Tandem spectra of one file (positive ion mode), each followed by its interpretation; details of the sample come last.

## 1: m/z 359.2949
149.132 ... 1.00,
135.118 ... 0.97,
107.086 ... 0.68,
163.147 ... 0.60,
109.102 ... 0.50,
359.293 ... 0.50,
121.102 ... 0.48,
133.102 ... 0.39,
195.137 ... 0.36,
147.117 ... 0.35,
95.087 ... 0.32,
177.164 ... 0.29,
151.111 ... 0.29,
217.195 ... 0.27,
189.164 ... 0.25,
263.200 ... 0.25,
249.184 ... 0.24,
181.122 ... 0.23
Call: Composition C24H39O2+; not identified further. Class: Steroids and steroid derivatives. Observed at 10.0 min.
Peak formulas, by exact mass: m/z 95.087 C7H11+ | m/z 107.086 C8H11+ | m/z 109.102 C8H13+ | m/z 121.102 C9H13+ | m/z 133.102 C10H13+ | m/z 135.118 C10H15+ | m/z 147.117 C11H15+ | m/z 149.132 C11H17+ | m/z 151.111 C10H15O+ | m/z 163.147 C12H19+ (loss of C12H20O2) | m/z 177.164 C13H21+ (loss of C11H18O2) | m/z 181.122 C11H17O2+ (loss of C13H22) | m/z 189.164 C14H21+ (loss of C10H18O2) | m/z 195.137 C12H19O2+ (loss of C12H20) | m/z 217.195 C16H25+ (loss of C8H14O2) | m/z 249.184 C16H25O2+ (loss of C8H14) | m/z 263.200 C17H27O2+ (loss of C7H12) | m/z 359.293 C24H39O2+ (precursor)

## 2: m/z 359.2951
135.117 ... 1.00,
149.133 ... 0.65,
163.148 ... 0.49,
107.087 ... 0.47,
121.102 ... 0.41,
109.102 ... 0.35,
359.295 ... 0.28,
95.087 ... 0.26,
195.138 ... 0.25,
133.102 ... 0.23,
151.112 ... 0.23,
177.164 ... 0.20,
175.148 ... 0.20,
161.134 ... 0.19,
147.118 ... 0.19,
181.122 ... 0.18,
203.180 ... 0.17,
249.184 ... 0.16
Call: Composition C24H39O2+; not identified further. Class: Steroids and steroid derivatives. Observed at 10.0 min.
Peak formulas, by exact mass: m/z 107.087 C8H11+ | m/z 109.102 C8H13+ | m/z 121.102 C9H13+ | m/z 133.102 C10H13+ | m/z 135.117 C10H15+ | m/z 149.133 C11H17+ | m/z 151.112 C10H15O+ | m/z 161.134 C12H17+ (loss of C12H22O2) | m/z 163.148 C12H19+ (loss of C12H20O2) | m/z 175.148 C13H19+ (loss of C11H20O2) | m/z 177.164 C13H21+ (loss of C11H18O2) | m/z 181.122 C11H17O2+ (loss of C13H22) | m/z 195.138 C12H19O2+ (loss of C12H20) | m/z 203.180 C15H23+ (loss of C9H16O2) | m/z 249.184 C16H25O2+ (loss of C8H14) | m/z 359.295 C24H39O2+ (precursor)

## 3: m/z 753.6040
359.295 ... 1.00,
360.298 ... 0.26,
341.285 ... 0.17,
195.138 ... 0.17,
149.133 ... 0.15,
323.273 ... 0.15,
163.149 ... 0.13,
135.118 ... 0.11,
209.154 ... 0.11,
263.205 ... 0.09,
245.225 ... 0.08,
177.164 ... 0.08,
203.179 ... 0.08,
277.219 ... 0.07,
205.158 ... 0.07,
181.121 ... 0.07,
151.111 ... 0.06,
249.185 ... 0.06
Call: Composition C48H81O6+; not identified further. Observed at 10.0 min.
Peak formulas, by exact mass: m/z 135.118 C10H15+ | m/z 149.133 C11H17+ | m/z 151.111 C10H15O+ | m/z 163.149 C12H19+ | m/z 177.164 C13H21+ | m/z 181.121 C11H17O2+ | m/z 195.138 C12H19O2+ | m/z 203.179 C15H23+ | m/z 205.158 C14H21O+ | m/z 209.154 C13H21O2+ | m/z 245.225 C18H29+ | m/z 249.185 C16H25O2+ | m/z 323.273 C24H35+ | m/z 341.285 C24H37O+ | m/z 359.295 C24H39O2+

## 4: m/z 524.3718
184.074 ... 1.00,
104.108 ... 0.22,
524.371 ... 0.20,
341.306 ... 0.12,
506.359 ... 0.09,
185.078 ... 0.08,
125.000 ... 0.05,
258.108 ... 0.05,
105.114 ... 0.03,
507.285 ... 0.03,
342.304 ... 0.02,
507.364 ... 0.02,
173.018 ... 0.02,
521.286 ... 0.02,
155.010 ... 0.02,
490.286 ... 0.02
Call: Lipid: LPC 18:0 (C26H54NO7P, [M+H]+). Branching and the place of the chain on the backbone are not determined. Observed at 10.2 min.
Peak formulas, by exact mass: m/z 104.108 C5H14NO+ | m/z 125.000 C2H6O4P+ | m/z 184.074 C5H15NO4P+ | m/z 341.306 C21H41O3+ (loss of C5H14NO4P) | m/z 506.359 C26H53NO6P+ (loss of H2O) | m/z 524.371 C26H55NO7P+ (precursor)

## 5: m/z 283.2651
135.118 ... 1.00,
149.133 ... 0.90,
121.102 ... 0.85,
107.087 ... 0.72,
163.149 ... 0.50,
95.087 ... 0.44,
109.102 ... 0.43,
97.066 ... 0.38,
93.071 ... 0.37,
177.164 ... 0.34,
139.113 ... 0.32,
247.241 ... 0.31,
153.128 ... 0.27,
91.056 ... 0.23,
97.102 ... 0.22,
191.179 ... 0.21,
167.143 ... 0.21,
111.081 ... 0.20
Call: Composition C18H35O2+; not identified further. This ion alone may not settle the call. Observed at 10.3 min.
Peak formulas, by exact mass: m/z 93.071 C7H9+ (loss of C11H26O2) | m/z 95.087 C7H11+ (loss of C11H24O2) | m/z 97.066 C6H9O+ (loss of C12H26O) | m/z 97.102 C7H13+ (loss of C11H22O2) | m/z 107.087 C8H11+ (loss of C10H24O2) | m/z 109.102 C8H13+ (loss of C10H22O2) | m/z 111.081 C7H11O+ (loss of C11H24O) | m/z 121.102 C9H13+ (loss of C9H22O2) | m/z 135.118 C10H15+ (loss of C8H20O2) | m/z 139.113 C9H15O+ (loss of C9H20O) | m/z 149.133 C11H17+ (loss of C7H18O2) | m/z 153.128 C10H17O+ (loss of C8H18O) | m/z 167.143 C11H19O+ (loss of C7H16O) | m/z 247.241 C18H31+ (loss of 2 H2O)

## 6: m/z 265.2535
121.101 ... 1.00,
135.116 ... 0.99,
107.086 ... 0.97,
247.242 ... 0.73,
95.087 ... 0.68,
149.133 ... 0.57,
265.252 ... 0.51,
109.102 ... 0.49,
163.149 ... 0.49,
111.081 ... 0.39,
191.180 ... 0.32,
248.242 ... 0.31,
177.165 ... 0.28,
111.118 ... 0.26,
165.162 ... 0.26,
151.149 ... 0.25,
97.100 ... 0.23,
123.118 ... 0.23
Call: Composition C18H33O+; not identified further. Observed at 10.3 min.
Peak formulas, by exact mass: m/z 95.087 C7H11+ (loss of C11H22O) | m/z 97.100 C7H13+ (loss of C11H20O) | m/z 107.086 C8H11+ (loss of C10H22O) | m/z 109.102 C8H13+ (loss of C10H20O) | m/z 111.081 C7H11O+ (loss of C11H22) | m/z 121.101 C9H13+ (loss of C9H20O) | m/z 123.118 C9H15+ (loss of C9H18O) | m/z 135.116 C10H15+ (loss of C8H18O) | m/z 149.133 C11H17+ (loss of C7H16O) | m/z 151.149 C11H19+ (loss of C7H14O) | m/z 163.149 C12H19+ (loss of C6H14O) | m/z 177.165 C13H21+ (loss of C5H12O) | m/z 191.180 C14H23+ (loss of C4H10O) | m/z 247.242 C18H31+ (loss of H2O) | m/z 265.252 C18H33O+ (precursor)

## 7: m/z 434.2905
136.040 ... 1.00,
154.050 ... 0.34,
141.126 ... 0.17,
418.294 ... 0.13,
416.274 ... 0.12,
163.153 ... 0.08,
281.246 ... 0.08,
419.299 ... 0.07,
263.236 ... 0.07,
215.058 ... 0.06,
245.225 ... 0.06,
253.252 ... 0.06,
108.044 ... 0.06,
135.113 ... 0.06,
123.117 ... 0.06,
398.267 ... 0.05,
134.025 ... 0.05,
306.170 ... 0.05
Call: C25H40NO5+; most likely C25H39NO5 as [M+H]+. No structure assigned. Observed at 10.8 min.
Peak formulas, by exact mass: m/z 108.044 C6H6NO+ | m/z 123.117 C9H15+ | m/z 134.025 C7H4NO2+ | m/z 136.040 C7H6NO2+ | m/z 154.050 C7H8NO3+ | m/z 245.225 C18H29+ (loss of C7H11NO5) | m/z 253.252 C17H33O+ (loss of C8H7NO4) | m/z 263.236 C18H31O+ (loss of C7H9NO4) | m/z 281.246 C18H33O2+ (loss of C7H7NO3) | m/z 306.170 C17H24NO4+ (loss of C8H16O) | m/z 398.267 C25H36NO3+ (loss of 2 H2O)

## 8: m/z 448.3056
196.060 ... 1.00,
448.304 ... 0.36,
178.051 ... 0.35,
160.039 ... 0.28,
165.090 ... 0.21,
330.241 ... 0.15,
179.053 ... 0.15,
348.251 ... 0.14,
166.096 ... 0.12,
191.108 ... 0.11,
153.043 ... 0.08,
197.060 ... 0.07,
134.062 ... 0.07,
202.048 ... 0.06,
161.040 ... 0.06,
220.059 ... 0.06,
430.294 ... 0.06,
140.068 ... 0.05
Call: Composition C26H42NO5+; not identified further. Observed at 11.0 min.
Peak formulas, by exact mass: m/z 160.039 C9H6NO2+ | m/z 165.090 C10H13O2+ | m/z 178.051 C9H8NO3+ | m/z 191.108 C12H15O2+ | m/z 196.060 C9H10NO4+ | m/z 197.060 C13H9O2+ | m/z 202.048 C11H8NO3+ | m/z 220.059 C11H10NO4+ | m/z 348.251 C21H34NO3+ (loss of C5H8O2) | m/z 430.294 C26H40NO4+ (loss of H2O) | m/z 448.304 C26H42NO5+ (precursor)

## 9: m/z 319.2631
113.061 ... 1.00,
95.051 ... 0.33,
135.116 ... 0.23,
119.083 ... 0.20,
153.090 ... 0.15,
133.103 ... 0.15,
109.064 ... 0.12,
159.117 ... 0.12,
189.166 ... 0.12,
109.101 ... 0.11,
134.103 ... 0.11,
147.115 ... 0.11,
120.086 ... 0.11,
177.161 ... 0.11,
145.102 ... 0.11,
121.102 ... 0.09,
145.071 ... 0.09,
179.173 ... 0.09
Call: Composition C21H35O2+; not identified further. Observed at 11.6 min.
Chance of each structure for C21H34O2 [M+H]+: 3alpha-hydroxy-5alpha-pregnan-20-one, CC(=O)C1CCC2C3CCC4CC(O)CCC4(C)C3CCC12C (25%) | Methasterone, CC1CC2(C)C(CCC3C2CCC2(C)C3CCC2(C)O)CC1=O (5%) | COC1CCC2(C)C(=CCC3C2CCC2(C)C(OC)CCC32)C1 (3%) | other (67%)
Peak formulas, by exact mass: m/z 109.064 C7H9O+ | m/z 109.101 C8H13+ | m/z 113.061 C6H9O2+ | m/z 121.102 C9H13+ (loss of C12H22O2) | m/z 135.116 C10H15+ (loss of C11H20O2) | m/z 145.102 C11H13+ (loss of C10H22O2) | m/z 153.090 C9H13O2+ (loss of C12H22) | m/z 159.117 C12H15+ (loss of C9H20O2)

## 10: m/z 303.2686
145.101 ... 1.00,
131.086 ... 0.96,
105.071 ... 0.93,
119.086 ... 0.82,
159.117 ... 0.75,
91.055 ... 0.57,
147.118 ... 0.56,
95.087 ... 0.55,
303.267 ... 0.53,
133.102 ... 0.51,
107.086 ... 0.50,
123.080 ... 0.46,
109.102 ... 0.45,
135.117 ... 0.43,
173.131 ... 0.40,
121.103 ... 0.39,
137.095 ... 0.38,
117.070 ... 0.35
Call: Composition C21H35O+; not identified further. Observed at 12.0 min.
Peak formulas, by exact mass: m/z 91.055 C7H7+ | m/z 95.087 C7H11+ | m/z 107.086 C8H11+ (loss of C13H24O) | m/z 109.102 C8H13+ (loss of C13H22O) | m/z 117.070 C9H9+ (loss of C12H26O) | m/z 119.086 C9H11+ (loss of C12H24O) | m/z 123.080 C8H11O+ (loss of C13H24) | m/z 131.086 C10H11+ (loss of C11H24O) | m/z 133.102 C10H13+ (loss of C11H22O) | m/z 135.117 C10H15+ (loss of C11H20O) | m/z 137.095 C9H13O+ (loss of C12H22) | m/z 145.101 C11H13+ (loss of C10H22O) | m/z 147.118 C11H15+ (loss of C10H20O) | m/z 159.117 C12H15+ (loss of C9H20O) | m/z 173.131 C13H17+ (loss of C8H18O) | m/z 303.267 C21H35O+ (precursor)

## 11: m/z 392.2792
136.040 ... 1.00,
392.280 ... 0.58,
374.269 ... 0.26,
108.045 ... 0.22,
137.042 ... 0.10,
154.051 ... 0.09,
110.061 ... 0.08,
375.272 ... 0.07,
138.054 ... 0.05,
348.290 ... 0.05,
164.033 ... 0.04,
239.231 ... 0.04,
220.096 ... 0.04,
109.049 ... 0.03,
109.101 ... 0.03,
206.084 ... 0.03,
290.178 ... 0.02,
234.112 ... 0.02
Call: Composition C23H38NO4+; not identified further. Observed at 12.3 min.
Peak formulas, by exact mass: m/z 108.045 C6H6NO+ | m/z 110.061 C6H8NO+ | m/z 136.040 C7H6NO2+ | m/z 138.054 C7H8NO2+ | m/z 154.051 C7H8NO3+ | m/z 164.033 C8H6NO3+ | m/z 348.290 C22H38NO2+ (loss of CO2) | m/z 374.269 C23H36NO3+ (loss of H2O) | m/z 392.280 C23H38NO4+ (precursor)

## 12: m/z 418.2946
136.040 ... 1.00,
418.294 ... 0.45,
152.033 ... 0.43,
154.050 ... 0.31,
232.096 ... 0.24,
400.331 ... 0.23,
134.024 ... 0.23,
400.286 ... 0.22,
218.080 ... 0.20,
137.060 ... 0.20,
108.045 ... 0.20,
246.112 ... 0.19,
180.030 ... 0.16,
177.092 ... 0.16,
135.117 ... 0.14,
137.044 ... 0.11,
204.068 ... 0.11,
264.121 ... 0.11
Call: Composition C25H40NO4+; not identified further. Observed at 12.4 min.
Peak formulas, by exact mass: m/z 108.045 C6H6NO+ | m/z 134.024 C7H4NO2+ | m/z 135.117 C10H15+ | m/z 136.040 C7H6NO2+ | m/z 137.060 C8H9O2+ | m/z 152.033 C7H6NO3+ | m/z 154.050 C7H8NO3+ | m/z 177.092 C11H13O2+ | m/z 180.030 C8H6NO4+ | m/z 218.080 C12H12NO3+ | m/z 232.096 C13H14NO3+ (loss of C12H26O) | m/z 246.112 C14H16NO3+ (loss of C11H24O) | m/z 264.121 C14H18NO4+ (loss of C11H22) | m/z 400.286 C25H38NO3+ (loss of H2O) | m/z 418.294 C25H40NO4+ (precursor)

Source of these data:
Source: Homo sapiens
Acquired on: maXis
Study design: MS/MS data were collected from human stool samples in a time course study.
Material: stool
Method: maXis instrument, MS/MS
Project: Human Stool Study from Human Stool
Tags: Human, Time Course, Stool
Accession: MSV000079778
